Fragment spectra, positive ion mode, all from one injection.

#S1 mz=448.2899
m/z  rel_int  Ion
97.065  100  C6H9O+
99.044  69  C5H7O2+
123.081  67
113.060  55  C6H9O2+
111.081  34  C7H11O+
101.060  32  C5H9O2+
109.065  31  C7H9O+
115.075  30  C6H11O2+
74.097  28
95.086  28  C7H11+
-> Composition C22H42NO8+; not identified further. Confidence 0.97. Elutes at 3.7 min.

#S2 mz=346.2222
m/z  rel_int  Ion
99.044  100  C5H7O2+
97.065  96  C6H9O+
123.081  66
101.060  45  C5H9O2+
95.086  43  C7H11+
113.060  42  C6H9O2+
115.075  38  C6H11O2+
109.101  37  C8H13+
109.065  36  C7H9O+
111.081  36  C7H11O+
-> Composition C17H32NO6+; not identified further. Confidence 0.96. Elutes at 3.7 min.

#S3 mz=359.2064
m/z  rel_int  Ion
97.065  100  C6H9O+
99.044  95  C5H7O2+
123.081  62
101.060  33  C5H9O2+
95.086  32  C7H11+
115.075  31  C6H11O2+
109.065  30  C7H9O+
111.080  22  C7H11O+
74.097  21
109.101  21  C8H13+
-> Composition C18H31O7+; not identified further. Confidence 0.90. Elutes at 3.7 min.

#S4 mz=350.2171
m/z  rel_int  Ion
99.044  100  C5H7O2+
97.065  83  C6H9O+
113.060  71  C6H9O2+
55.055  52  C4H7+
59.050  48  C3H7O+
101.060  45  C5H9O2+
111.081  40  C7H11O+
123.081  36
95.086  33  C7H11+
73.065  33  C4H9O+
-> Ion C16H32NO7+, likely [M+NH4]+ of C16H28O7; structure open. Confidence 0.95. Elutes at 3.7 min.

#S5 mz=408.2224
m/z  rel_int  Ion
97.065  100  C6H9O+
101.060  55  C5H9O2+
99.044  52  C5H7O2+
115.075  39  C6H11O2+
123.081  31
113.060  30  C6H9O2+
95.085  29  C7H11+
109.065  26  C7H9O+
55.055  21  C4H7+
57.034  21  C3H5O+
-> Ion C18H34NO9+, likely [M+NH4]+ of C18H30O9; structure open. Confidence 0.98. Elutes at 3.7 min.

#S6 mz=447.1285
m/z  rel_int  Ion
271.096  100  C16H15O4+ (loss of C6H8O6)
272.100  18
97.065  17  C6H9O+
123.081  16
99.044  13  C5H7O2+
167.034  12  C8H7O4+
131.049  11  C9H7O+
74.097  10
101.060  8  C5H9O2+
113.060  7  C6H9O2+
-> Ion C22H23O10+, likely [M+H]+ of C22H22O10; structure open. Confidence 0.99. Elutes at 3.7 min.

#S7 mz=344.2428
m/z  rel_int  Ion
97.065  100  C6H9O+
99.044  85  C5H7O2+
74.097  80  C4H12N+
123.081  73
95.085  63  C7H11+
111.080  46  C7H11O+
113.060  41  C6H9O2+
137.096  34  C9H13O+
109.065  32  C7H9O+
109.101  32  C8H13+
-> Precursor ion composition C18H34NO5+; no structure assigned. Elutes at 3.8 min.

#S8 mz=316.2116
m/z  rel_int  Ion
281.174  100  C16H25O4+ (loss of H2O + NH3)
137.096  100  C9H13O+ (loss of C7H17NO4)
299.185  90  C16H27O5+ (loss of NH3)
109.101  88  C8H13+
245.153  81  C16H21O2+ (loss of H9NO3)
253.180  81  C15H25O3+ (loss of CH5NO2)
97.065  80  C6H9O+
235.169  67  C15H23O2+ (loss of CH7NO3)
113.060  67  C6H9O2+
74.097  62
-> Composition C16H30NO5+; not identified further. Confidence 1.00. Elutes at 3.8 min.

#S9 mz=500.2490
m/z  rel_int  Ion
151.075  100  C9H11O2+
289.180  69  C18H25O3+
191.107  40  C12H15O2+
141.018  17  C6H5O4+
271.169  17  C18H23O2+
290.183  16
123.042  12
152.079  12
175.076  12  C11H11O2+
307.190  10  C18H27O4+ (loss of C6H11NO6)
-> Ion C24H38NO10+, likely [M+NH4]+ of C24H34O10; structure open. Confidence 0.99. Elutes at 3.8 min.

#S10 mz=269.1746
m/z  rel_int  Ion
123.081  100
123.117  51  C9H15+ (loss of C6H10O4)
125.096  47  C8H13O+ (loss of C7H12O3)
113.060  47  C6H9O2+ (loss of C9H16O2)
137.096  46  C9H13O+ (loss of C6H12O3)
107.086  38  C8H11+ (loss of C7H14O4)
121.101  32
109.101  32  C8H13+ (loss of C7H12O4)
97.065  32  C6H9O+ (loss of C9H16O3)
147.117  25  C11H15+ (loss of C4H10O4)
-> Composition C15H25O4+; not identified further. Confidence 1.00. Elutes at 3.8 min.

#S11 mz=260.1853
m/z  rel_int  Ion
179.143  100  C12H19O+ (loss of CH7NO3)
243.159  70  C13H23O4+ (loss of NH3)
197.154  41  C12H21O2+ (loss of CH5NO2)
161.132  40  C12H17+ (loss of CH9NO4)
113.060  35  C6H9O2+ (loss of C7H17NO2)
69.070  25  C5H9+ (loss of C8H17NO4)
121.101  25
123.117  19  C9H15+ (loss of C4H11NO4)
180.146  13
109.101  10  C8H13+ (loss of C5H13NO4)
-> Composition C13H26NO4+; not identified further. Confidence 1.00. Elutes at 3.8 min.

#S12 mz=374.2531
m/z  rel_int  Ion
99.044  100  C5H7O2+
97.065  83  C6H9O+
123.080  71
113.060  67  C6H9O2+
111.044  57  C6H7O2+
111.081  50  C7H11O+
101.060  44  C5H9O2+
95.086  38  C7H11+
115.075  37  C6H11O2+
74.097  32
-> Composition C19H36NO6+; not identified further. Confidence 0.93. Elutes at 3.8 min.

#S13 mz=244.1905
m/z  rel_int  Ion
226.180  100  C13H24NO2+ (loss of H2O)
180.175  29  C12H22N+ (loss of CH2O2 + H2O)
163.148  15  C12H19+ (loss of CH7NO3)
227.183  15
208.170  12  C13H22NO+ (loss of 2 H2O)
81.070  11  C6H9+ (loss of C7H17NO3)
95.085  11  C7H11+ (loss of C6H15NO3)
83.086  11  C6H11+ (loss of C7H15NO3)
121.101  10
107.085  10  C8H11+ (loss of C5H15NO3)
-> Ion C13H26NO3+, likely [M+H]+ of C13H25NO3; structure open. Class: Fatty Acyls. Confidence 0.96. Elutes at 3.8 min.
Ranked candidates for C13H25NO3 [M+H]+: 13-amino-13-oxotridecanoic acid, NC(=O)CCCCCCCCCCCC(=O)O (in silico): 0.21 | other: 0.79

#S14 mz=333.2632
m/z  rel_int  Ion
97.065  100  C6H9O+
95.085  74  C7H11+
279.232  71  C18H31O2+ (loss of 3 H2O)
81.070  63  C6H9+
109.101  56  C8H13+
115.075  52  C6H11O2+
69.070  39  C5H9+
113.060  38  C6H9O2+
99.080  33  C6H11O+
123.117  31  C9H15+
-> Composition C18H37O5+; not identified further. Confidence 0.99. Elutes at 3.8 min.

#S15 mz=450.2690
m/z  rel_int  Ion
97.065  100  C6H9O+
99.044  73  C5H7O2+
257.117  70
123.081  49
113.060  38  C6H9O2+
115.075  37  C6H11O2+
101.060  31  C5H9O2+
95.085  29  C7H11+
225.091  26  C15H13O2+
111.081  23  C7H11O+
-> Ion C21H40NO9+, likely [M+NH4]+ of C21H36O9; structure open. Confidence 0.95. Elutes at 3.9 min.

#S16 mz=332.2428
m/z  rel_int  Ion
113.060  100  C6H9O2+
97.065  59  C6H9O+
99.080  48  C6H11O+
95.085  45  C7H11+
123.117  43  C9H15+
109.101  42  C8H13+
151.112  35  C10H15O+ (loss of C7H19NO4)
123.081  32
101.060  27  C5H9O2+
121.101  27
-> Composition C17H34NO5+; not identified further. This ion alone may not settle the call. Confidence 0.95. Elutes at 3.9 min.

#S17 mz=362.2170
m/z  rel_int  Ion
97.065  100  C6H9O+
113.060  92  C6H9O2+
99.044  85  C5H7O2+
123.081  66
99.080  50  C6H11O+
74.097  49
111.081  45  C7H11O+
101.060  44  C5H9O2+
121.101  32
107.086  31  C8H11+
-> Composition C17H32NO7+; not identified further. Confidence 0.98. Elutes at 3.9 min.

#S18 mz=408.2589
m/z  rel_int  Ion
97.065  100  C6H9O+
99.044  64  C5H7O2+
113.060  43  C6H9O2+
101.060  41  C5H9O2+
123.081  33
95.085  27  C7H11+
115.075  26  C6H11O2+
59.050  23  C3H7O+
57.034  23  C3H5O+
71.049  22  C4H7O+
-> Ion C19H38NO8+, likely [M+NH4]+ of C19H34O8; structure open. Confidence 0.96. Elutes at 3.9 min.

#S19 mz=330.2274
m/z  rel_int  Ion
97.065  100  C6H9O+
99.044  72  C5H7O2+
123.081  64
95.086  52  C7H11+
113.060  43  C6H9O2+
109.101  41  C8H13+
123.117  38  C9H15+
101.060  36  C5H9O2+
121.101  35
109.065  34  C7H9O+
-> Ion C17H32NO5+, likely [M+NH4]+ of C17H28O5; structure open. Confidence 0.97. Elutes at 3.9 min.

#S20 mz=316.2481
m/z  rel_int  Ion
99.044  100  C5H7O2+
97.065  94  C6H9O+
123.081  81
95.085  65  C7H11+
99.080  56  C6H11O+
113.060  52  C6H9O2+
109.101  44  C8H13+
137.096  42  C9H13O+ (loss of C8H21NO3)
101.060  40  C5H9O2+
121.101  39
-> Best ion formula, uncertain: C17H34NO4+. Confidence 0.80. Elutes at 3.9 min.

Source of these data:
Sample origin: Mus musculus
MS platform: Q Exactive
Study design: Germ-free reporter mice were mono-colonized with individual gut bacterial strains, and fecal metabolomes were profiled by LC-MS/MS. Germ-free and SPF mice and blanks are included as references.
Material: feces
Treatment: mono-colonized with Streptococcus mitis
Project: Mono-Colonized GF Reporter Mice
